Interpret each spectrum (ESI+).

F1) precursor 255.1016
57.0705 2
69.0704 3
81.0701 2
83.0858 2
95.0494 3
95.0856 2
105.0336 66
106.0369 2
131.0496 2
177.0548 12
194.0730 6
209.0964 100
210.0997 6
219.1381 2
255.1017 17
Neutral formula C16H14O3 ([M+H]+); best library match Ketoprofen, SMILES CC(C(=O)O)c1cccc(C(=O)c2ccccc2)c1. Compound class: Benzenoids > Benzene and substituted derivatives. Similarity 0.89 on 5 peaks. Observed at 316 s.
Peak assignments: 105.0336 C7H5O+ benzoyl; 131.0496 C9H7O+; 177.0548 C10H9O3+ (piece *C(=O)c1cccc(C(C)C(=O)O)c1); 209.0964 C15H13O+; 255.1017 C16H15O3+ (precursor)

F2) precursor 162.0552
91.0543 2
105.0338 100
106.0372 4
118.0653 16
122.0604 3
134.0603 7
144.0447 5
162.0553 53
Composition C9H8NO2+; not identified further. Observed at 296 s.
Peak assignments: 105.0338 C7H5O+; 118.0653 C8H8N+; 134.0603 C8H8NO+; 144.0447 C9H6NO+; 162.0553 C9H8NO2+ (precursor)

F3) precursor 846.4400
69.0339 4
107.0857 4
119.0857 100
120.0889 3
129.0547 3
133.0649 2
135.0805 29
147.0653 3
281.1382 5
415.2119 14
No confident match or formula. Observed at 290 s.

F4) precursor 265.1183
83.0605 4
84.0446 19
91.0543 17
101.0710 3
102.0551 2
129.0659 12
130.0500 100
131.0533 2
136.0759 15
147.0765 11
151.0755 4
[M+H]+ of Phenylacetylglutamine (C13H16N2O4); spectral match. NC(=O)CCC(NC(=O)Cc1ccccc1)C(=O)O. Belongs to Organic acids and derivatives > Carboxylic acids and derivatives. Observed at 280 s.
Peak assignments: 83.0605 C4H7N2+; 84.0446 C4H6NO+; 91.0543 C7H7+ benzyl/tropylium; 101.0710 C4H9N2O+; 102.0551 C4H8NO2+; 129.0659 C5H9N2O2+; 130.0500 C5H8NO3+ (piece *C(CCC(N)=O)C(=O)O); 136.0759 C8H10NO+ (piece *NC(=O)Cc1ccccc1); 147.0765 C5H11N2O3+ (piece *NC(CCC(N)=O)C(=O)O)

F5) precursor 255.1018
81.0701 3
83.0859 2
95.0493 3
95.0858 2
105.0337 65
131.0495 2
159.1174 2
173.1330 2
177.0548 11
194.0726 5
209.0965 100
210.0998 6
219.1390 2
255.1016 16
Putatively Ketoprofen (C16H14O3, [M+H]+): c1(C(C)C(=O)O)cccc(C(=O)c2ccccc2)c1. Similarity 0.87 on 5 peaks. Observed at 296 s.
Peak assignments: 105.0337 C7H5O+ benzoyl; 131.0495 C9H7O+; 177.0548 C10H9O3+ (piece *C(=O)c1cccc(C(C)C(=O)O)c1); 209.0965 C15H13O+; 255.1016 C16H15O3+ (precursor)

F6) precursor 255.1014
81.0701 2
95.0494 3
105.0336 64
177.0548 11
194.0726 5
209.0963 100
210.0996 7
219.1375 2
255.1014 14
[M+H]+, C16H14O3, CC(C(=O)O)c1cccc(C(=O)c2ccccc2)c1, Ketoprofen [level 2]. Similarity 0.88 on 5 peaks. Observed at 285 s.
Peak assignments: 105.0336 C7H5O+ benzoyl; 177.0548 C10H9O3+ (piece *C(=O)c1cccc(C(C)C(=O)O)c1); 209.0963 C15H13O+; 255.1014 C16H15O3+ (precursor)

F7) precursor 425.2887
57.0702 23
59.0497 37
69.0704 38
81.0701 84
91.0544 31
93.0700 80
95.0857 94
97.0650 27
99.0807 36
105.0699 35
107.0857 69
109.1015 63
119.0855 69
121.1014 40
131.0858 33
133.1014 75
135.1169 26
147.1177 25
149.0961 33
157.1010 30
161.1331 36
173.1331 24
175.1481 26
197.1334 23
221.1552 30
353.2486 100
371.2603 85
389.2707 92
Best ion formula, uncertain: C24H41O6+. Observed at 293 s.
Peak assignments: 57.0702 C4H9+; 59.0497 C3H7O+; 69.0704 C5H9+; 81.0701 C6H9+; 91.0544 C7H7+; 93.0700 C7H9+; 95.0857 C7H11+; 97.0650 C6H9O+; 99.0807 C6H11O+; 105.0699 C8H9+; 107.0857 C8H11+; 109.1015 C8H13+; 119.0855 C9H11+; 121.1014 C9H13+; 131.0858 C10H11+; 133.1014 C10H13+; 135.1169 C10H15+; 147.1177 C11H15+; 149.0961 C10H13O+; 157.1010 C12H13+; 161.1331 C12H17+; 173.1331 C13H17+; 175.1481 C13H19+; 197.1334 C15H17+; 353.2486 C24H33O2+; 371.2603 C24H35O3+; 389.2707 C24H37O4+
Ranked candidates for C24H40O6 [M+H]+: CC(CCC(=O)O)C1CCC2C3C(O)C(O)C4CC(O)CCC4(C)C3CC(O)C12C: 10%; 2b-Hydroxycholate, CC(CCC(=O)O)C1CCC2C3C(O)CC4CC(O)C(O)CC4(C)C3CC(O)C12C: 3%; 1beta-Hydroxycholic acid, CC(CCC(=O)O)C1CCC2C3C(O)CC4CC(O)CC(O)C4(C)C3CC(O)C12C: 3%; other: 84%

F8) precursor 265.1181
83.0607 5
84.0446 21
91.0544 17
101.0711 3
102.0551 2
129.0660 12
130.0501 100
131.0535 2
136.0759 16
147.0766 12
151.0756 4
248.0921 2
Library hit: Phenylacetylglutamine; C13H16N2O4; [M+H]+; N(C(=O)Cc1ccccc1)C(CCC(N)=O)C(=O)O. Compound class: Carboxylic acids and derivatives. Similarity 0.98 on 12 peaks. Observed at 291 s.
Peak assignments: 83.0607 C4H7N2+; 84.0446 C4H6NO+; 91.0544 C7H7+ benzyl/tropylium; 101.0711 C4H9N2O+; 102.0551 C4H8NO2+; 129.0660 C5H9N2O2+; 130.0501 C5H8NO3+ (piece *C(CCC(N)=O)C(=O)O); 136.0759 C8H10NO+ (piece *NC(=O)Cc1ccccc1); 147.0766 C5H11N2O3+ (piece *NC(CCC(N)=O)C(=O)O); 248.0921 C13H14NO4+

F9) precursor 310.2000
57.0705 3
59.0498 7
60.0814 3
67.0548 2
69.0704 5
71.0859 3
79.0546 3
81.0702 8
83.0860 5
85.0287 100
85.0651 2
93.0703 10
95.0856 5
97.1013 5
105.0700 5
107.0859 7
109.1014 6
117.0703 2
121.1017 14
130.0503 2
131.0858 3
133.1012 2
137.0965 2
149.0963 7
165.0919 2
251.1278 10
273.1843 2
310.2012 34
acylcarnitine; CAR 10:3; C17H27NO4; [M+H]+. Observed at 297 s.
Peak assignments: 59.0498 C3H7O+; 69.0704 C5H9+; 81.0702 C6H9+; 83.0860 C6H11+; 85.0287 C4H5O2+; 93.0703 C7H9+; 95.0856 C7H11+; 97.1013 C7H13+; 105.0700 C8H9+; 107.0859 C8H11+; 109.1014 C8H13+; 121.1017 C9H13+; 149.0963 C10H13O+; 251.1278 C14H19O4+; 310.2012 C17H28NO4+ (precursor)

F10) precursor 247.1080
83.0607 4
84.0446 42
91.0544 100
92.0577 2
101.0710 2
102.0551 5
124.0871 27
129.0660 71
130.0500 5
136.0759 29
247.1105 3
Neutral formula C13H14N2O3 ([M+H]+); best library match Antineoplaston A10, SMILES O=C1CCC(NC(=O)Cc2ccccc2)C(=O)N1. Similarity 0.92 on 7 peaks. Observed at 294 s.
Peak assignments: 83.0607 C4H7N2+; 84.0446 C4H6NO+; 91.0544 C7H7+ benzyl/tropylium; 101.0710 C4H9N2O+; 129.0660 C5H9N2O2+ (piece *NC1CCC(=O)NC1=O); 136.0759 C8H10NO+ (piece *NC(=O)Cc1ccccc1); 247.1105 C13H15N2O3+ (precursor)

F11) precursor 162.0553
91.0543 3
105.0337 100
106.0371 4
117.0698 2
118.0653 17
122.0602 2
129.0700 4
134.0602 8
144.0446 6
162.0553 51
Composition C9H8NO2+; not identified further. Observed at 308 s.
Peak assignments: 105.0337 C7H5O+; 118.0653 C8H8N+; 134.0602 C8H8NO+; 144.0446 C9H6NO+; 162.0553 C9H8NO2+ (precursor)

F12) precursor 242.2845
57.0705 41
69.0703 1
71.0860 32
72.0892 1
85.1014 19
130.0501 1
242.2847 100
Composition C16H36N+; not identified further. Class: Organonitrogen compounds. Observed at 304 s.
Peak assignments: 57.0705 C4H9+; 71.0860 C5H11+; 85.1014 C6H13+; 242.2847 C16H36N+ (precursor)

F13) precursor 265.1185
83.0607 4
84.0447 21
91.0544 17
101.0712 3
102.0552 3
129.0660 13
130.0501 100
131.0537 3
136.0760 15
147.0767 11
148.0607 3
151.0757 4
C13H16N2O4, seen as [M+H]+. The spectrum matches Phenylacetylglutamine, NC(=O)CCC(NC(=O)Cc1ccccc1)C(=O)O (MSI level 2). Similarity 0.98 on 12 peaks. Observed at 302 s.
Peak assignments: 83.0607 C4H7N2+; 84.0447 C4H6NO+; 91.0544 C7H7+ benzyl/tropylium; 101.0712 C4H9N2O+; 102.0552 C4H8NO2+; 129.0660 C5H9N2O2+; 130.0501 C5H8NO3+ (piece *C(CCC(N)=O)C(=O)O); 136.0760 C8H10NO+ (piece *NC(=O)Cc1ccccc1); 147.0767 C5H11N2O3+ (piece *NC(CCC(N)=O)C(=O)O)

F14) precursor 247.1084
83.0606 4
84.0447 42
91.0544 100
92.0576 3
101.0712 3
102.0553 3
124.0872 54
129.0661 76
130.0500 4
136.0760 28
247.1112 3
Level 2: Antineoplaston A10 | C13H14N2O3 | [M+H]+ | O=C1CCC(NC(=O)Cc2ccccc2)C(=O)N1. Compound class: Carboxylic acids and derivatives. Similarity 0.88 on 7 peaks. Observed at 315 s.
Peak assignments: 83.0606 C4H7N2+; 84.0447 C4H6NO+; 91.0544 C7H7+ benzyl/tropylium; 101.0712 C4H9N2O+; 129.0661 C5H9N2O2+ (piece *NC1CCC(=O)NC1=O); 136.0760 C8H10NO+ (piece *NC(=O)Cc1ccccc1)

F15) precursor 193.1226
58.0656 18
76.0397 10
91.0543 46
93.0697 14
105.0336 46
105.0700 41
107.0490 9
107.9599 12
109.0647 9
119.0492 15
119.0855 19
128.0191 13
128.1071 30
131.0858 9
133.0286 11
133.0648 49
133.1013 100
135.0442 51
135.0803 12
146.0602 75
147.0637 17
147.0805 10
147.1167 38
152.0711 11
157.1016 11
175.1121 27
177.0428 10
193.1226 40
Composition C12H17O2+; not identified further. Observed at 278 s.
Peak assignments: 91.0543 C7H7+; 93.0697 C7H9+; 105.0336 C7H5O+; 105.0700 C8H9+; 107.0490 C7H7O+; 109.0647 C7H9O+; 119.0492 C8H7O+; 119.0855 C9H11+; 131.0858 C10H11+; 133.0648 C9H9O+; 133.1013 C10H13+; 135.0442 C8H7O2+; 135.0803 C9H11O+; 147.0805 C10H11O+; 147.1167 C11H15+; 157.1016 C12H13+; 175.1121 C12H15O+; 193.1226 C12H17O2+ (precursor)

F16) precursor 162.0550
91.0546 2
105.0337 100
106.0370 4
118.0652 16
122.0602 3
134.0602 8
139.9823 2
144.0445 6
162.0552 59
Composition C9H8NO2+; not identified further. Observed at 284 s.
Peak assignments: 105.0337 C7H5O+; 118.0652 C8H8N+; 134.0602 C8H8NO+; 144.0445 C9H6NO+; 162.0552 C9H8NO2+ (precursor)

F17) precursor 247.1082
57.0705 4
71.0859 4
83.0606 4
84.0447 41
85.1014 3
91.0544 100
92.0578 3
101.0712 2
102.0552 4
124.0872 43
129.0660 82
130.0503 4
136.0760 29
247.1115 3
Antineoplaston A10, C13H14N2O3, [M+H]+, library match (level 2). SMILES O=C1CCC(NC(=O)Cc2ccccc2)C(=O)N1. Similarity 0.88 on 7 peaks. Observed at 305 s.
Peak assignments: 83.0606 C4H7N2+; 84.0447 C4H6NO+; 91.0544 C7H7+ benzyl/tropylium; 101.0712 C4H9N2O+; 129.0660 C5H9N2O2+ (piece *NC1CCC(=O)NC1=O); 136.0760 C8H10NO+ (piece *NC(=O)Cc1ccccc1)

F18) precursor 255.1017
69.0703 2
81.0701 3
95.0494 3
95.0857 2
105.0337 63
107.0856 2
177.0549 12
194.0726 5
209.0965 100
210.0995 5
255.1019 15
Neutral formula C16H14O3 ([M+H]+); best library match Ketoprofen, SMILES CC(C(=O)O)c1cccc(C(=O)c2ccccc2)c1. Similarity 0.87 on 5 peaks. Observed at 306 s.
Peak assignments: 105.0337 C7H5O+ benzoyl; 177.0549 C10H9O3+ (piece *C(=O)c1cccc(C(C)C(=O)O)c1); 209.0965 C15H13O+; 255.1019 C16H15O3+ (precursor)

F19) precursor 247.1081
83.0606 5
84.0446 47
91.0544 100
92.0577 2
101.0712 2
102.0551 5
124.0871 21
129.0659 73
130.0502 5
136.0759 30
C13H14N2O3, seen as [M+H]+. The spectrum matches Antineoplaston A10, O=C1CCC(NC(=O)Cc2ccccc2)C(=O)N1 (MSI level 2). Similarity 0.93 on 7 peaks. Observed at 283 s.
Peak assignments: 83.0606 C4H7N2+; 84.0446 C4H6NO+; 91.0544 C7H7+ benzyl/tropylium; 101.0712 C4H9N2O+; 129.0659 C5H9N2O2+ (piece *NC1CCC(=O)NC1=O); 136.0759 C8H10NO+ (piece *NC(=O)Cc1ccccc1)

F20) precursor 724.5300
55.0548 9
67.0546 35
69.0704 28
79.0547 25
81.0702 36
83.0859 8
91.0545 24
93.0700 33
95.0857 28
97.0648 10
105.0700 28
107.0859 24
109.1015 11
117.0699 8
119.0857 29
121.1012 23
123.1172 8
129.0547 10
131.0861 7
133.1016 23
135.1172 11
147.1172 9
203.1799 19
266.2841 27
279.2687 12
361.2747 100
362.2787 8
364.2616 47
Composition C41H75NO7P+; not identified further. Class: Glycerophospholipids. Observed at 311 s.
Peak assignments: 55.0548 C4H7+; 67.0546 C5H7+; 69.0704 C5H9+; 79.0547 C6H7+; 81.0702 C6H9+; 83.0859 C6H11+; 91.0545 C7H7+; 93.0700 C7H9+; 95.0857 C7H11+; 97.0648 C6H9O+; 105.0700 C8H9+; 107.0859 C8H11+; 109.1015 C8H13+; 117.0699 C9H9+; 119.0857 C9H11+; 121.1012 C9H13+; 123.1172 C9H15+; 129.0547 C6H9O3+; 131.0861 C10H11+; 133.1016 C10H13+; 135.1172 C10H15+; 147.1172 C11H15+; 203.1799 C15H23+; 266.2841 C18H36N+; 279.2687 C19H35O+; 361.2747 C23H37O3+; 364.2616 C18H39NO4P+

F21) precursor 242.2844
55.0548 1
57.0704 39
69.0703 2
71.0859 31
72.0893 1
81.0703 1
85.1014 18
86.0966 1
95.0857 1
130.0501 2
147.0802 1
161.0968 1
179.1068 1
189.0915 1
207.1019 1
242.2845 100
Composition C16H36N+; not identified further. Class: Organonitrogen compounds. Observed at 293 s.
Peak assignments: 57.0704 C4H9+; 69.0703 C5H9+; 71.0859 C5H11+; 85.1014 C6H13+; 242.2845 C16H36N+ (precursor)

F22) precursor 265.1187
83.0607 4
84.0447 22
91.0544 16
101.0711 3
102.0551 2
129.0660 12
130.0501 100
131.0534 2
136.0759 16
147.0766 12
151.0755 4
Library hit: Phenylacetylglutamine; C13H16N2O4; [M+H]+; NC(=O)CCC(NC(=O)Cc1ccccc1)C(=O)O. Compound class: Carboxylic acids and derivatives. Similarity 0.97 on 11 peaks. Observed at 312 s.
Peak assignments: 83.0607 C4H7N2+; 84.0447 C4H6NO+; 91.0544 C7H7+ benzyl/tropylium; 101.0711 C4H9N2O+; 102.0551 C4H8NO2+; 129.0660 C5H9N2O2+; 130.0501 C5H8NO3+ (piece *C(CCC(N)=O)C(=O)O); 136.0759 C8H10NO+ (piece *NC(=O)Cc1ccccc1); 147.0766 C5H11N2O3+ (piece *NC(CCC(N)=O)C(=O)O)

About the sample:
Organism: Homo sapiens
Instrument: Q Exactive
Study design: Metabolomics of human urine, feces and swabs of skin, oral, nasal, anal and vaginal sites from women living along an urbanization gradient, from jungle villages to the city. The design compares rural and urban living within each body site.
Material: urine
Clinical group: healthy
Extract: methanol
Method: C18 positive ESI, Q Exactive
Study: Amerindians UrbanizationGradient
